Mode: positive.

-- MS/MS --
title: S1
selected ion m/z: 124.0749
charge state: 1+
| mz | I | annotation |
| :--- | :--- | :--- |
| 124.0759 | 100 | precursor |
| 81.0572 | 34 |  |
| 109.0537 | 22 |  |
| 96.0801 | 14 | C6H10N+ (loss of CO) |
| 65.0378 | 14 | C5H5+ (loss of C2H5NO) |
| 82.0629 | 13 |  |
| 53.0384 | 13 | C4H5+ (loss of C3H5NO) |
| 79.0528 | 12 | C6H7+ (loss of CH3NO) |
| 80.0497 | 11 | C5H6N+ (loss of C2H4O) |
| 108.0430 | 8 | C6H6NO+ (loss of CH4) |
| 94.0612 | 8 |  |
| 106.0647 | 8 | C7H8N+ (loss of H2O) |
| 77.0386 | 7 | C6H5+ (loss of CH5NO) |
| 97.0746 | 7 |  |
Composition C7H10NO+; not identified further. It comes off at 0.6 min.

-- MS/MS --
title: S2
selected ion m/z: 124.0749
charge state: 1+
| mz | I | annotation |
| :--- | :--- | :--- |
| 80.0486 | 100 | C5H6N+ (loss of C2H4O) |
| 77.0380 | 50 | C6H5+ (loss of CH5NO) |
| 53.0401 | 49 |  |
| 55.9342 | 38 |  |
| 56.0494 | 35 | C3H6N+ (loss of C4H4O) |
| 81.0536 | 28 |  |
| 65.0254 | 21 |  |
| 58.9908 | 16 |  |
| 51.0269 | 16 |  |
| 95.0558 | 13 |  |
| 67.0541 | 13 | C5H7+ (loss of C2H3NO) |
| 95.0120 | 12 |  |
| 72.9984 | 11 |  |
| 95.0695 | 7 |  |
Likely formula C7H9NO ([M+H]+, ion C7H10NO+). It comes off at 0.7 min.
Chance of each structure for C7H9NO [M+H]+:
  5-Amino-2-methylphenol, Cc1ccc(N)cc1O (0.10)
  4-amino-2-methylphenol, Cc1cc(N)ccc1O (0.08)
  none of these (0.82)

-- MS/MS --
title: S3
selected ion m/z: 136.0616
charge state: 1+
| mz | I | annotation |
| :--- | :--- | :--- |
| 92.0233 | 100 | C4H2N3+ (loss of CH4N2) |
| 119.0338 | 62 | C5H3N4+ (loss of NH3) |
| 65.0380 | 60 |  |
| 65.0127 | 58 | C3HN2+ (loss of C2H5N3) |
| 94.0644 | 39 |  |
| 55.9345 | 30 |  |
| 54.0322 | 29 | C3H4N+ (loss of C2H2N4) |
| 53.0381 | 27 |  |
| 70.9956 | 24 |  |
| 67.0285 | 22 | C3H3N2+ (loss of C2H3N3) |
| 55.0284 | 21 | C2H3N2+ (loss of C3H3N3) |
| 66.0334 | 20 |  |
| 77.0388 | 19 |  |
| 80.0494 | 19 |  |
Composition C5H6N5+; not identified further. It comes off at 0.7 min.

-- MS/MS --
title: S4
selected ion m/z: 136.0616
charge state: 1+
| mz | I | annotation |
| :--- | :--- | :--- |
| 55.0285 | 100 | C2H3N2+ (loss of C3H3N3) |
| 92.0232 | 97 | C4H2N3+ (loss of CH4N2) |
| 65.0130 | 79 | C3HN2+ (loss of C2H5N3) |
| 67.0284 | 72 | C3H3N2+ (loss of C2H3N3) |
| 119.0329 | 54 |  |
| 108.0787 | 36 |  |
| 65.0364 | 25 |  |
| 93.0590 | 24 |  |
| 79.0542 | 24 |  |
| 52.0302 | 19 |  |
| 50.0127 | 18 |  |
| 96.0664 | 16 |  |
| 76.0276 | 14 |  |
| 77.0378 | 13 |  |
Composition C5H6N5+; not identified further. It comes off at 0.8 min.

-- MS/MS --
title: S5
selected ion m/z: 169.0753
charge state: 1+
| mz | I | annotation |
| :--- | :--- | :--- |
| 115.0418 | 100 |  |
| 116.0442 | 27 |  |
| 89.0234 | 15 |  |
| 167.0429 | 10 |  |
| 141.0438 | 10 | C9H5N2+ (loss of C2H4) |
| 91.0399 | 7 |  |
| 88.0178 | 6 |  |
| 63.0105 | 5 |  |
| 127.0390 | 5 |  |
| 66.0324 | 5 | C4H4N+ |
| 117.0418 | 5 |  |
| 65.0299 | 3 |  |
| 142.0445 | 3 |  |
Likely formula C11H8N2 ([M+H]+, ion C11H9N2+). It comes off at 1.1 min.
Chance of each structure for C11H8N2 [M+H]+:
  Norharman, c1ccc2c(c1)[nH]c1cnccc12 (0.38)
  5-Carboline, c1ccc2c(c1)[nH]c1ccncc12 (0.05)
  Carboline, c1ccc2c(c1)[nH]c1ncccc12 (0.04)
  N#CC1C2=CC=NC2=CC2=CCC21 (0.03)
  none of these (0.50)

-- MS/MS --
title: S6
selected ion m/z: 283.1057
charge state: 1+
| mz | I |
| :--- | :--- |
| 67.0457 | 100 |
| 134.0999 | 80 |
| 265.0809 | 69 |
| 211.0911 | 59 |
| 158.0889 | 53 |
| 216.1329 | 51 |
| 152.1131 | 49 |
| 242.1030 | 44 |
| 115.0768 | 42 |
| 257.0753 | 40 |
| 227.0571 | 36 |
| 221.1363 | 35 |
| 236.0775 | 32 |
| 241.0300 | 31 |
No annotation. It comes off at 1.7 min.

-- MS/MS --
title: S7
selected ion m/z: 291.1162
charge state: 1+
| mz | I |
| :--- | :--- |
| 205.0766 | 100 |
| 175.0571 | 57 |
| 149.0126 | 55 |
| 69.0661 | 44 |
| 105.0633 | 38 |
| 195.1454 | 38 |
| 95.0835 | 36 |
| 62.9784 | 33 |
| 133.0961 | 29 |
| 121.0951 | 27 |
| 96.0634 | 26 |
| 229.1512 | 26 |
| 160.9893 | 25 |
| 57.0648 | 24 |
Unassigned. It comes off at 1.8 min.

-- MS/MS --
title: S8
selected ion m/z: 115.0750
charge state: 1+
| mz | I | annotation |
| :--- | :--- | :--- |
| 69.0688 | 100 | C5H9+ (loss of CH2O2) |
| 73.0633 | 24 | C4H9O+ (loss of C2H2O) |
| 97.0611 | 18 |  |
| 72.0760 | 15 |  |
| 89.0403 | 6 |  |
| 55.0164 | 5 | C3H3O+ (loss of C3H8O) |
| 73.9368 | 5 |  |
| 73.0239 | 4 |  |
| 55.0523 | 4 |  |
| 115.0761 | 3 | precursor |
Likely formula C6H10O2 ([M+H]+, ion C6H11O2+). Class: Lactones. It comes off at 1.9 min.

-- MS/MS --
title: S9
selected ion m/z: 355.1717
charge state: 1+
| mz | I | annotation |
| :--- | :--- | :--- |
| 355.1697 | 100 | precursor |
| 269.1335 | 58 | C12H22NaO5+ (loss of C4H6O2) |
| 195.0613 | 48 | C8H12NaO4+ |
| 251.1250 | 17 |  |
| 127.0335 | 11 |  |
| 196.1271 | 11 |  |
| 270.1400 | 8 |  |
| 183.0951 | 7 |  |
| 154.0003 | 7 |  |
| 223.0980 | 6 |  |
| 109.0266 | 6 |  |
| 196.0607 | 6 |  |
| 73.0436 | 5 |  |
| 338.1697 | 3 |  |
Likely formula C16H28O7 ([M+Na]+, ion C16H28NaO7+). It comes off at 1.9 min.
Chance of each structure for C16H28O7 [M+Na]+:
  CCCCCC(O)CC(=O)OC(C)CC(=O)OC(C)CC(=O)O (in silico) (0.13)
  none of these (0.87)

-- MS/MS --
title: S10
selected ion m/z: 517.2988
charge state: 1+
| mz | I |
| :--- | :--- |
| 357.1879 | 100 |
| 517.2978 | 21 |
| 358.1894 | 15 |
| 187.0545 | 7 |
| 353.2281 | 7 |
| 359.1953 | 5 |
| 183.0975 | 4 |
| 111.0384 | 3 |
Not annotated. It comes off at 2.0 min.

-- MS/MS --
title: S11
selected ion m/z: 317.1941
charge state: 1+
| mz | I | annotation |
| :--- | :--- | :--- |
| 153.1266 | 100 | C10H17O+ |
| 317.1957 | 27 | precursor |
| 129.0532 | 20 | C6H9O3+ |
| 171.1358 | 20 | C10H19O2+ |
| 299.1822 | 17 | C16H27O5+ (loss of H2O) |
| 69.0328 | 11 | C4H5O+ |
| 154.1279 | 11 |  |
| 69.0701 | 10 | C5H9+ |
| 83.0476 | 6 | C5H7O+ |
| 111.0439 | 5 | C6H7O2+ |
| 135.1146 | 5 |  |
| 147.0648 | 4 | C6H11O4+ |
| 300.1879 | 4 |  |
| 81.0315 | 4 |  |
Best ion formula, uncertain: C16H29O6+. It comes off at 2.0 min.

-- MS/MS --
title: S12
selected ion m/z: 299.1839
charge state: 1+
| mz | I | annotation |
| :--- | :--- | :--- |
| 55.0542 | 100 | C4H7+ |
| 69.0705 | 88 | C5H9+ |
| 83.0509 | 88 |  |
| 69.0334 | 66 | C4H5O+ |
| 129.0533 | 62 | C6H9O3+ |
| 153.1238 | 60 |  |
| 55.0168 | 51 | C3H3O+ |
| 99.0410 | 26 |  |
| 83.0859 | 25 | C6H11+ |
| 111.0416 | 25 |  |
| 71.0485 | 21 | C4H7O+ |
| 107.0833 | 16 |  |
| 299.1794 | 16 |  |
| 85.0232 | 14 |  |
Composition C16H27O5+; not identified further. It comes off at 2.1 min.

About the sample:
Organism or sample type: Antarctic bacteria
Instrument: Agilent QTOF
Study: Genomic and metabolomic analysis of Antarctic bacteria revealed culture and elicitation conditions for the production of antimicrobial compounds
